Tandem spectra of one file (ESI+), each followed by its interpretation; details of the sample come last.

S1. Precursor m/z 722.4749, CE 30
581.4559 100 C38H61O4+
297.2426 73 C18H33O3+
121.1008 16 C9H13+
83.0859 15 C6H11+
123.1176 14 C9H15+
81.0700 14 C6H9+
95.0850 14 C7H11+
426.3080 14
303.2716 13
582.4639 13 C34H65NO4P+
444.0244 12
Annotation: phosphatidylethanolamine; PE 35:6; C40H68NO8P; [M+H]+. Eluted at 7.6 min.

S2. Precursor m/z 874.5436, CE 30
597.4879 100 C39H65O4+
313.2748 76
95.0859 38 C7H11+
524.1179 36
412.3975 31
334.7384 31
151.1667 30
Annotation: Lipid: PI 36:5 (C45H77O13P, [M+NH4]+). Eluted at 7.4 min.

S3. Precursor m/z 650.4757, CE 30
509.4571 100 C32H61O4+
510.4625 15
211.2057 13 C14H27O+
293.1675 13
453.2323 12
184.0745 11 C12H10NO+
143.0817 11
307.3480 11
Annotation: Composition C34H69NO8P+; not identified further. Likely class: Glycerophospholipids. (p = 1.00). Eluted at 9.6 min.

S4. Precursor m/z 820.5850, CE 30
184.0731 100 C5H15NO4P+
86.0961 4
Annotation: Composition C47H83NO8P+; not identified further. Likely class: Glycerophospholipids. (p = 0.99). Eluted at 9.8 min.

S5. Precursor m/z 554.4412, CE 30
340.3210 100 C21H42NO2+
554.4416 29 C32H60NO6+ precursor
123.1165 22 C9H15+
283.2636 16 C18H35O2+
102.0914 6 C5H12NO+
366.3376 6
341.3256 4
300.2886 3
81.0698 3
Annotation: Composition C32H60NO6+; not identified further. Likely class: Fatty Acyls. (p = 0.96). Eluted at 9.4 min.

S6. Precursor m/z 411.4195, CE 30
95.0854 100 C7H11+
109.1011 95 C8H13+
83.0854 80 C6H11+
97.1011 59 C7H13+
81.0697 52 C6H9+
123.1169 47 C9H15+
394.2382 27
374.8582 25
64.0963 25
Annotation: Ion C27H55O2+, likely [M+H]+ of C27H54O2; structure open. (p = 0.92). Eluted at 8.4 min.

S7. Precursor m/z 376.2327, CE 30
88.1122 100 C5H14N+
99.0439 100 C5H7O2+
113.0595 83 C6H9O2+
97.0650 71 C6H9O+
232.0779 43
81.0698 42 C6H9+
Annotation: Ion formula probably C18H34NO7+. (p = 0.67). Eluted at 8.2 min.

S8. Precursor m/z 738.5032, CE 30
146.9818 100 C2H5NaO4P+
555.4363 59
86.0964 36 C5H12N+
679.4319 34
533.4605 27
738.5034 15 C39H74NNaO8P+ precursor
273.0907 11
474.9470 10
301.2129 10 C18H30NaO2+
239.8390 10
85.0350 9
Annotation: Ion formula probably C39H74NNaO8P+. Eluted at 8.1 min.

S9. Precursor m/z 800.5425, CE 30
184.0731 100 C5H15NO4P+
611.5033 56 C40H67O4+
327.2898 22 C20H39O3+
308.9994 18 C9H10O10P+
133.9418 16
176.1289 15
188.0634 15
137.9790 14
540.8790 14
163.9751 13 C3H3NO5P+
Annotation: Ion formula probably C43H79NO10P+. (p = 0.82). Eluted at 8.4 min.

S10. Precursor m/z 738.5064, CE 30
597.4880 100 C39H65O4+
184.0738 17 C5H15NO4P+
339.2896 17 C21H39O3+
95.0854 13 C7H11+
161.1331 12 C12H17+
598.4954 11 C35H69NO4P+
107.0855 10 C8H11+
109.1013 9 C8H13+
91.0540 8 C7H7+
121.1007 8 C9H13+
119.0854 7 C9H11+
79.0544 6 C6H7+
265.2529 6 C18H33O+
83.0856 6 C6H11+
302.2498 6
93.0697 5 C7H9+
133.1004 5 C10H13+
714.4742 5
Annotation: Composition C41H73NO8P+; not identified further. Likely class: Glycerophospholipids. (p = 1.00). Eluted at 9.3 min.

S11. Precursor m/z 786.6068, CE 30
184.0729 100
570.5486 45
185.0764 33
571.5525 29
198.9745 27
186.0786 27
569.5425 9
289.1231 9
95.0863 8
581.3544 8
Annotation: Unassigned. Eluted at 9.7 min.

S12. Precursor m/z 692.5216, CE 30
184.0732 100 C5H15NO4P+
185.0770 4
186.0785 4
184.0517 3
Annotation: PC 29:0, C37H74NO8P, [M+H]+; phosphatidylcholine by its class-specific fragments. Eluted at 8.9 min.

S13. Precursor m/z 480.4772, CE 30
480.4780 100 C31H62NO2+ precursor
380.3883 24 C25H50NO+
62.0601 13 C2H8NO+
102.0909 6 C5H12NO+
340.3577 5 C22H46NO+
123.1163 4 C9H15+
333.9361 3
184.1685 3 C11H22NO+
128.1078 3
79.0762 3
Annotation: Ion formula probably C31H62NO2+. (p = 0.75). Eluted at 8.4 min.

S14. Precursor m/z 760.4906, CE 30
619.4702 100 C41H63O4+
335.2577 45 C21H35O3+
93.0696 32 C7H9+
107.0852 22 C8H11+
95.0853 21 C7H11+
121.1009 20 C9H13+
81.0697 19 C6H9+
91.0540 19 C7H7+
131.0851 17 C10H11+
119.0853 17 C9H11+
163.1478 16 C12H19+
359.2578 15 C23H35O3+
620.4738 14
105.0696 13 C8H9+
117.0696 12 C9H9+
145.1010 11 C11H13+
133.1008 10 C10H13+
184.0730 10 C5H15NO4P+
Annotation: Composition C43H71NO8P+; not identified further. Likely class: Glycerophospholipids. (p = 1.00). Eluted at 7.5 min.

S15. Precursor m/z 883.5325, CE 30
339.2883 100 C21H39O3+
623.5026 99 C41H67O4+
95.0855 26 C7H11+
109.1011 24 C8H13+
121.1010 23 C9H13+
119.0853 22 C9H11+
93.0701 20 C7H9+
201.1630 20 C15H21+
135.1165 16 C10H15+
117.0700 16 C9H9+
107.0855 15 C8H11+
133.1018 15 C10H13+
184.0738 13
131.0855 13 C10H11+
145.1011 13 C11H13+
837.9297 12
265.2533 12
624.5111 10 C41H68O4+•
Annotation: Ion C47H80O13P+, likely [M+H]+ of C47H79O13P; structure open. Likely class: Glycerophospholipids. (p = 0.96). Eluted at 7.4 min.

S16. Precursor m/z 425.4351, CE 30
109.1007 100 C8H13+
95.0853 94 C7H11+
97.1011 64 C7H13+
83.0854 64 C6H11+
81.0697 42 C6H9+
69.0699 39 C5H9+
57.0698 38 C4H9+
123.1168 35 C9H15+
71.0852 29 C5H11+
111.1170 29 C8H15+
85.1013 27 C6H13+
125.1322 22 C9H17+
67.0540 21 C5H7+
164.0830 15
137.1330 14 C10H17+
286.8909 14
124.1505 14
333.3457 14
Annotation: Ion C28H57O2+, likely [M+H]+ of C28H56O2; structure open. Likely class: Fatty Acyls. (p = 0.88). Eluted at 9.4 min.
Chance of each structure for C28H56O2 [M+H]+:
octacos-11-ene-1,28-diol, OCCCCCCCCCCC=CCCCCCCCCCCCCCCCCO: 0.05
16-hydroxy-26-methylheptacosan-2-one, CC(=O)CCCCCCCCCCCCCC(O)CCCCCCCCCC(C)C: 0.04
octacos-10-ene-1,12-diol, CCCCCCCCCCCCCCCCC(O)C=CCCCCCCCCCO: 0.04
5-hydroxyoctacosan-9-one, CCCCCCCCCCCCCCCCCCCC(=O)CCCC(O)CCCC: 0.03
something else: 0.84

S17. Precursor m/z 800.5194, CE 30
617.4537 100
184.0731 71
146.9816 56 C2H5NaO4P+
741.4475 28 C41H67NaO8P+
86.0962 23 C5H12N+
800.5190 13 C44H76NNaO8P+ precursor
618.4562 12
595.4702 9
311.2590 6
742.4467 4
487.2216 4
Annotation: Ion C44H76NNaO8P+, likely [M+Na]+ of C44H76NO8P; structure open. Likely class: Glycerophospholipids. (p = 0.96). Eluted at 7.6 min.

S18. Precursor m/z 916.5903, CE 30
451.8597 100
639.5334 97 C42H71O4+
261.0088 92
437.2575 84
887.9788 76
Annotation: Lipid: PI 39:5 (C48H83O13P, [M+NH4]+). Eluted at 10.0 min.

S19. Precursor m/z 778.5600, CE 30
328.6933 100
125.9846 91
197.9360 89
462.9804 88
766.5230 87
382.4494 87
589.5164 86 C38H69O4+
398.3822 85
543.3608 83
297.7993 83
613.2252 82
139.0185 80
168.7941 80
308.7116 79
83.8844 78
230.9343 78
131.8676 77
624.6006 77
Annotation: Precursor ion composition C41H81NO10P+; no structure assigned. Eluted at 10.3 min.

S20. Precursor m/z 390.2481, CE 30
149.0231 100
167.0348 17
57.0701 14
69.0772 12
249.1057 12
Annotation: Unknown. Eluted at 8.0 min.

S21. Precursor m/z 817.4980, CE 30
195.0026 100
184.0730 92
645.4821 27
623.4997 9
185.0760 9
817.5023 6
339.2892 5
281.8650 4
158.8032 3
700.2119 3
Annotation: Not annotated. Eluted at 7.8 min.

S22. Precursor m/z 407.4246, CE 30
95.0851 100 C7H11+
109.1011 87 C8H13+
83.0855 63 C6H11+
97.1011 56 C7H13+
57.0699 53 C4H9+
81.0699 48 C6H9+
123.1170 44 C9H15+
111.1167 42 C8H15+
71.0854 30 C5H11+
69.0698 25 C5H9+
389.4153 24
97.0649 16 C6H9O+
137.1322 15 C10H17+
151.1481 15 C11H19+
63.8860 13
183.0003 13
93.9393 13
Annotation: Composition C28H55O+; not identified further. (p = 0.97). Eluted at 9.4 min.

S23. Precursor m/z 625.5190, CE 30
341.3051 100 C21H41O3+
625.5152 70 C41H69O4+ precursor
95.0855 46 C7H11+
81.0698 41 C6H9+
71.0855 38 C5H11+
67.0542 36 C5H7+
93.0698 34 C7H9+
91.0543 33 C7H7+
105.0700 29 C8H9+
131.0858 28 C10H11+
117.0701 23 C9H9+
119.0855 22 C9H11+
97.1014 21 C7H13+
121.1004 20 C9H13+
107.0856 19 C8H11+
109.1007 17 C8H13+
85.1011 17 C6H13+
79.0541 16 C6H7+
Annotation: Ion formula probably C41H69O4+. (p = 0.75). Eluted at 9.2 min.

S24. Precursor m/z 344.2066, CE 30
88.1120 100 C5H14N+
52.9939 23
64.9256 23
180.8909 21
Annotation: Composition C17H30NO6+; not identified further. Another ion of the same compound would help confirm this. (p = 0.90). Eluted at 9.0 min.

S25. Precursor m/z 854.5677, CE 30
184.0731 100 C5H15NO4P+
682.5135 4
232.7338 4
263.7978 4
107.8522 3
529.7825 3
666.6379 3
Annotation: Fragments are those of a phosphatidylcholine. Mass fits PC 42:10, C50H80NO8P, as [M+H]+. Eluted at 7.8 min.

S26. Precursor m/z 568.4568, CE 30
368.3521 100 C23H46NO2+
568.4565 41 C33H62NO6+ precursor
123.1166 26 C9H15+
311.2941 17 C20H39O2+
369.3547 6
394.3651 5
102.0910 4 C5H12NO+
328.3219 3
Annotation: Ion formula probably C33H62NO6+. (p = 0.85). Eluted at 8.5 min.

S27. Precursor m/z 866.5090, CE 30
162.9559 100 C2H5KO4P+
807.4409 78
184.0738 54
799.7434 33
670.0617 28
Annotation: Lipid PC 40:9 (C48H78NO8P, [M+K]+); chains and positions are not fixed. Another ion of the same compound would help confirm this. (p = 0.91). Eluted at 7.7 min.

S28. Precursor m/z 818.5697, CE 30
184.0731 100 C5H15NO4P+
86.0965 5 C5H12N+
Annotation: Composition C47H81NO8P+; not identified further. Likely class: Glycerophospholipids. (p = 0.94). Eluted at 8.4 min.

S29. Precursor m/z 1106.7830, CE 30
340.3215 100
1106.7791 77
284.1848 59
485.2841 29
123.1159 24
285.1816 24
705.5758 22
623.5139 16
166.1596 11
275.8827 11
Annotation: No confident match or formula. Eluted at 9.9 min.

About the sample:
Source: Caenorhabditis elegans
MS platform: Thermo Orbitrap ID-X Tribrid
Sample: material: whole worms (day 1 adults); time: day 1 adult; genotype: osm-8(dr170) mutant; medium: NGM plates with OP50, 51 mM NaCl; method: positive mode lipidomics, C18; chromatography: Reversed phase; Thermo Accucore Vanquish C18+ UHPLC (100 x 2.1mm, 1.5um)
Dataset: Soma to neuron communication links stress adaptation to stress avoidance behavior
